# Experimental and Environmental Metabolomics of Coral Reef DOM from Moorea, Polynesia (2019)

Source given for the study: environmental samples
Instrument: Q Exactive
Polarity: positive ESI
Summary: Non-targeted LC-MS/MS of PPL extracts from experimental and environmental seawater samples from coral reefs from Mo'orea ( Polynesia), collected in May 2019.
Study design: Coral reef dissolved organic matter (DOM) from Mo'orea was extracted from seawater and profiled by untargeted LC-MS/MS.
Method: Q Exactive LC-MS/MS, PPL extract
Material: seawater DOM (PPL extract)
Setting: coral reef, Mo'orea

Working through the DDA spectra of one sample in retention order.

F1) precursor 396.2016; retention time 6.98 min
[361.165, 100](C20H25O6+)  [379.176, 99](C20H27O7+)  [315.159, 52](C19H23O4+)  [343.155, 47](C20H23O5+)  [333.170, 42](C19H25O5+)  [301.144, 36](C18H21O4+)  [283.134, 28](C18H19O3+)  [347.150, 27](C19H23O6+)  [319.155, 26](C18H23O5+)  [329.139, 25](C19H21O5+)  [255.139, 25](C17H19O2+)  [135.081, 22](C9H11O+)  [297.149, 21](C19H21O3+)  [343.192, 20]  [319.086, 20]  [361.203, 20]  [287.165, 20](C18H23O3+)  [379.138, 19]  [273.149, 19](C17H21O3+)  [269.154, 19](C18H21O2+)  [333.133, 16](C18H21O6+)  [241.123, 16]  [361.128, 15]  [83.049, 15](C5H7O+)  [171.117, 14](C13H15+)  [229.081, 14]  [287.128, 14](C17H19O4+)  [173.096, 14](C12H13O+)  [269.118, 14](C17H17O3+)  [213.128, 13](C15H17O+)  [185.133, 13](C14H17+)  [227.143, 13](C16H19O+)  [103.075, 13](C5H11O2+)  [271.170, 13](C18H23O2+)  [145.101, 13](C11H13+)  [215.107, 13](C14H15O2+)
Annotation: Likely formula C20H26O7 ([M+NH4]+, ion C20H30NO7+).

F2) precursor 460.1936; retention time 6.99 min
[117.055, 100](C5H9O3+)  [135.065, 68](C5H11O4+)  [103.039, 27](C4H7O3+)  [309.108, 17]  [219.077, 9]
Annotation: Composition C22H31NNaO8+; not identified further. Another ion of the same compound would help confirm this.

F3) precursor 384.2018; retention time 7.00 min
[349.165, 100](C19H25O6+)  [367.176, 66](C19H27O7+)  [303.160, 46](C18H23O4+)  [331.154, 43](C19H23O5+)  [289.144, 41](C17H21O4+)  [321.170, 39](C18H25O5+)  [335.149, 37](C18H23O6+)  [271.133, 33](C17H19O3+)  [349.202, 32]  [317.139, 31](C18H21O5+)  [243.138, 30](C16H19O2+)  [307.154, 29](C17H23O5+)  [331.191, 28]  [229.122, 24]  [257.154, 24](C17H21O2+)  [261.149, 20](C16H21O3+)  [285.149, 20](C18H21O3+)  [247.133, 18](C15H19O3+)  [367.138, 18]  [275.165, 18](C17H23O3+)  [203.107, 17](C13H15O2+)  [349.128, 17]  [275.129, 16](C16H19O4+)  [257.118, 16](C16H17O3+)  [289.108, 15](C16H17O5+)  [201.128, 15](C14H17O+)  [215.108, 15]  [261.113, 14]  [171.117, 14](C13H15+)  [299.128, 14](C18H19O4+)  [303.196, 14]  [187.112, 14](C13H15O+)  [321.133, 14](C17H21O6+)  [313.143, 14](C19H21O4+)  [135.081, 14](C9H11O+)  [189.091, 14](C12H13O2+)
Annotation: Likely formula C19H26O7 ([M+NH4]+, ion C19H30NO7+).

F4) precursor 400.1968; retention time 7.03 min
[365.160, 100](C19H25O7+)  [351.145, 55](C18H23O7+)  [305.139, 53](C17H21O5+)  [333.134, 51](C18H21O6+)  [319.155, 48](C18H23O5+)  [383.170, 47](C19H27O8+)  [337.165, 45](C18H25O6+)  [347.149, 44](C19H23O6+)  [287.128, 43](C17H19O4+)  [365.198, 41]  [259.134, 40](C16H19O3+)  [347.187, 40]  [245.118, 33]  [333.170, 30]  [323.149, 30](C17H23O6+)  [287.165, 28](C18H23O3+)  [315.160, 26]  [273.113, 25](C16H17O4+)  [241.123, 25](C16H17O2+)  [231.138, 25](C15H19O2+)  [291.124, 24](C16H19O5+)  [273.149, 24](C17H21O3+)  [301.144, 24](C18H21O4+)  [351.182, 24]  [227.108, 24]  [291.160, 24](C17H23O4+)  [319.191, 23]  [277.144, 23](C16H21O4+)  [315.123, 22](C18H19O5+)  [217.122, 22](C14H17O2+)  [203.107, 21](C13H15O2+)  [231.102, 21]  [329.175, 18]  [199.112, 18](C14H15O+)  [305.175, 18](C18H25O4+)  [301.181, 18]
Annotation: Likely formula C19H26O8 ([M+NH4]+, ion C19H30NO8+).

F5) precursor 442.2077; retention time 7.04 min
[117.091, 100](C6H13O2+)  [407.171, 70](C21H27O8+)  [347.150, 46](C19H23O6+)  [375.145, 45](C20H23O7+)  [410.228, 45]  [407.210, 42]  [379.177, 41](C20H27O7+)  [393.153, 39]  [425.179, 39]  [389.198, 39]  [361.166, 37](C20H25O6+)  [175.134, 37](C9H19O3+)  [329.139, 36](C19H21O5+)  [365.161, 35](C19H25O7+)  [315.123, 34](C18H19O5+)  [329.177, 33]  [301.145, 33](C18H21O4+)  [389.160, 30](C21H25O7+)  [287.129, 30]  [315.160, 25](C19H23O4+)  [361.203, 25]  [241.124, 23]  [343.155, 22](C20H23O5+)  [319.155, 22](C18H23O5+)  [283.134, 22](C18H19O3+)  [357.134, 21](C20H21O6+)  [95.049, 21](C6H7O+)  [333.135, 21](C18H21O6+)  [347.187, 21]  [157.101, 21](C12H13+)  [109.065, 21](C7H9O+)  [357.171, 20]  [259.132, 20]  [123.081, 20](C8H11O+)  [99.044, 20](C5H7O2+)  [245.117, 20](C15H17O3+)
Annotation: Likely formula C21H28O9 ([M+NH4]+, ion C21H32NO9+).

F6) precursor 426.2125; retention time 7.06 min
[391.177, 100](C21H27O7+)  [409.189, 61]  [345.171, 51](C20H25O5+)  [331.155, 50](C19H23O5+)  [363.182, 47](C20H27O6+)  [373.165, 46](C21H25O6+)  [377.161, 45]  [359.151, 43](C20H23O6+)  [313.145, 39](C19H21O4+)  [285.150, 35](C18H21O3+)  [327.160, 30](C20H23O4+)  [373.204, 28]  [271.134, 27]  [349.166, 27]  [341.140, 26](C20H21O5+)  [299.165, 25](C19H23O3+)  [317.140, 23](C18H21O5+)  [267.139, 23]  [299.129, 22](C18H19O4+)  [317.176, 21](C19H25O4+)  [303.160, 21](C18H23O4+)  [391.215, 20]  [295.134, 20](C19H19O3+)  [253.123, 19]  [243.138, 19](C16H19O2+)  [229.123, 19](C15H17O2+)  [257.155, 19]  [215.107, 18](C14H15O2+)  [173.096, 18](C12H13O+)  [289.145, 17](C17H21O4+)  [355.192, 16]  [239.108, 16]  [327.197, 16]  [345.208, 16]  [225.128, 16](C16H17O+)  [157.101, 16](C12H13+)
Annotation: Likely formula C21H28O8 ([M+NH4]+, ion C21H32NO8+).

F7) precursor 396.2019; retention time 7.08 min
[361.165, 100](C20H25O6+)  [379.176, 93](C20H27O7+)  [333.170, 54](C19H25O5+)  [315.160, 48](C19H23O4+)  [343.154, 42](C20H23O5+)  [343.192, 38]  [301.145, 37](C18H21O4+)  [347.150, 33](C19H23O6+)  [329.139, 31](C19H21O5+)  [255.138, 30](C17H19O2+)  [319.155, 29](C18H23O5+)  [283.133, 28](C18H19O3+)  [361.203, 24]  [273.149, 23](C17H21O3+)  [297.149, 23](C19H21O3+)  [396.206, 21](C20H30NO7+ (precursor))  [269.154, 20](C18H21O2+)  [287.165, 18](C18H23O3+)  [287.128, 17](C17H19O4+)  [379.137, 17]  [213.127, 17](C15H17O+)  [241.123, 16]  [361.128, 16]  [237.129, 15]  [231.138, 15](C15H19O2+)  [171.117, 15](C13H15+)  [271.170, 14](C18H23O2+)  [245.118, 14](C15H17O3+)  [107.086, 14](C8H11+)  [229.123, 14](C15H17O2+)  [173.096, 14](C12H13O+)  [199.112, 14](C14H15O+)  [257.154, 14](C17H21O2+)  [315.197, 13]  [259.133, 13](C16H19O3+)  [227.143, 13](C16H19O+)
Annotation: Likely formula C20H26O7 ([M+NH4]+, ion C20H30NO7+).

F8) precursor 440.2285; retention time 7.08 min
[405.192, 100](C22H29O7+)  [387.180, 63](C22H27O6+)  [359.187, 51](C21H27O5+)  [345.171, 47](C20H25O5+)  [327.160, 46](C20H23O4+)  [423.213, 42]  [373.166, 42](C21H25O6+)  [405.152, 41]  [391.177, 40](C21H27O7+)  [423.164, 39]  [145.101, 39](C11H13+)  [345.133, 36](C19H21O6+)  [341.175, 34](C21H25O4+)  [299.165, 34](C19H23O3+)  [377.159, 33](C20H25O7+)  [377.197, 33](C21H29O6+)  [359.149, 32](C20H23O6+)  [191.107, 31](C12H15O2+)  [89.060, 29](C4H9O2+)  [229.144, 28](C12H21O4+)  [285.149, 28]  [391.138, 27]  [355.155, 26](C21H23O5+)  [281.154, 26](C19H21O2+)  [313.144, 26](C19H21O4+)  [369.168, 26]  [331.154, 25](C19H23O5+)  [317.139, 25]  [309.149, 25](C20H21O3+)  [408.235, 25]  [363.143, 25](C19H23O7+)  [285.113, 24]  [299.129, 24]  [313.181, 24](C20H25O3+)  [107.086, 23](C8H11+)  [373.127, 23]
Annotation: Likely formula C22H30O8 ([M+NH4]+, ion C22H34NO8+).

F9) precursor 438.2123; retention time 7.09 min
[375.181, 100](C21H27O6+)  [403.176, 93](C22H27O7+)  [421.186, 74](C22H29O8+)  [357.170, 53](C21H25O5+)  [343.155, 48](C20H23O5+)  [385.165, 43](C22H25O6+)  [389.160, 33](C21H25O7+)  [297.149, 33](C19H21O3+)  [325.144, 32](C20H21O4+)  [385.203, 30]  [371.149, 30](C21H23O6+)  [333.170, 28](C19H25O5+)  [315.160, 28](C19H23O4+)  [339.160, 27](C21H23O4+)  [329.176, 25](C20H25O4+)  [403.215, 25]  [361.165, 25](C20H25O6+)  [438.218, 25]  [357.208, 25]  [311.165, 24](C20H23O3+)  [269.154, 22](C18H21O2+)  [325.181, 20](C21H25O3+)  [283.133, 20]  [255.139, 19](C17H19O2+)  [339.197, 19]  [241.123, 18](C16H17O2+)  [329.139, 18](C19H21O5+)  [301.144, 16](C18H21O4+)  [279.139, 16](C19H19O2+)  [283.169, 16](C19H23O2+)  [107.086, 15](C8H11+)  [145.101, 15](C11H13+)  [119.086, 15](C9H11+)  [209.133, 15](C16H17+)  [95.086, 15](C7H11+)  [109.065, 15](C7H9O+)
Annotation: Likely formula C22H28O8 ([M+NH4]+, ion C22H32NO8+).

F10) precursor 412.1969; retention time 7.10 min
[377.159, 100](C20H25O7+)  [395.170, 78](C20H27O8+)  [377.198, 63]  [317.139, 56](C18H21O5+)  [349.165, 54](C19H25O6+)  [331.154, 50](C19H23O5+)  [363.144, 48](C19H23O7+)  [363.181, 48]  [359.187, 44]  [345.134, 41](C19H21O6+)  [359.149, 40](C20H23O6+)  [231.138, 35](C15H19O2+)  [299.128, 35](C18H19O4+)  [99.044, 35](C5H7O2+)  [317.175, 34](C19H25O4+)  [331.191, 33]  [299.165, 33](C19H23O3+)  [271.133, 33](C17H19O3+)  [335.149, 31](C18H23O6+)  [229.123, 30](C15H17O2+)  [303.160, 29](C18H23O4+)  [285.149, 28](C18H21O3+)  [257.118, 28]  [313.180, 27]  [157.101, 27](C12H13+)  [289.144, 26](C17H21O4+)  [257.154, 25](C17H21O2+)  [303.123, 23](C17H19O5+)  [345.171, 23]  [243.138, 22](C16H19O2+)  [313.144, 21](C19H21O4+)  [159.117, 21](C12H15+)  [271.169, 21](C18H23O2+)  [171.117, 21](C13H15+)  [285.113, 20](C17H17O4+)  [275.128, 20](C16H19O4+)
Annotation: Likely formula C20H26O8 ([M+NH4]+, ion C20H30NO8+).

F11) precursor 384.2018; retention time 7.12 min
[307.154, 100](C17H23O5+)  [349.165, 73](C19H25O6+)  [367.176, 60](C19H27O7+)  [331.154, 37](C19H23O5+)  [321.170, 35](C18H25O5+)  [303.160, 33](C18H23O4+)  [289.144, 30](C17H21O4+)  [349.202, 28]  [335.150, 27](C18H23O6+)  [317.139, 25](C18H21O5+)  [243.138, 23](C16H19O2+)  [271.134, 23](C17H19O3+)  [229.123, 22]  [331.191, 20]  [285.149, 17](C18H21O3+)  [135.117, 17](C10H15+)  [261.149, 15](C16H21O3+)  [257.154, 14](C17H21O2+)  [275.128, 14](C16H19O4+)  [247.133, 14](C15H19O3+)  [215.143, 14](C15H19O+)  [289.108, 13](C16H17O5+)  [349.128, 13]  [271.170, 13](C18H23O2+)  [313.144, 13](C19H21O4+)  [119.086, 12](C9H11+)  [201.127, 12](C14H17O+)  [257.118, 12](C16H17O3+)  [367.138, 12]  [275.165, 12](C17H23O3+)  [159.117, 12](C12H15+)  [299.128, 12](C18H19O4+)  [215.108, 12]  [187.112, 12](C13H15O+)  [173.096, 12](C12H13O+)  [217.122, 11](C14H17O2+)
Annotation: Likely formula C19H26O7 ([M+NH4]+, ion C19H30NO7+).

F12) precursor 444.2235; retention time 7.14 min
[377.160, 100](C20H25O7+)  [409.188, 90](C21H29O8+)  [349.165, 77](C19H25O6+)  [391.173, 70]  [331.154, 66](C19H23O5+)  [117.091, 65](C6H13O2+)  [395.175, 64]  [359.149, 61](C20H23O6+)  [317.139, 59](C18H21O5+)  [363.181, 55](C20H27O6+)  [289.144, 52]  [299.128, 51](C18H19O4+)  [271.133, 48]  [367.176, 48](C19H27O7+)  [331.191, 44](C20H27O4+)  [215.107, 44](C14H15O2+)  [257.118, 43]  [335.150, 43](C18H23O6+)  [377.198, 42]  [229.123, 41](C15H17O2+)  [363.143, 41](C19H23O7+)  [109.065, 41](C7H9O+)  [285.149, 41](C18H21O3+)  [381.196, 41]  [275.128, 40]  [349.128, 39](C18H21O7+)  [233.117, 38](C14H17O3+)  [107.086, 37](C8H11+)  [177.092, 37](C11H13O2+)  [167.071, 37](C9H11O3+)  [173.096, 37](C12H13O+)  [245.117, 36]  [123.081, 36](C8H11O+)  [313.144, 36](C19H21O4+)  [133.101, 36](C10H13+)  [191.107, 36](C12H15O2+)
Annotation: Likely formula C21H30O9 ([M+NH4]+, ion C21H34NO9+).
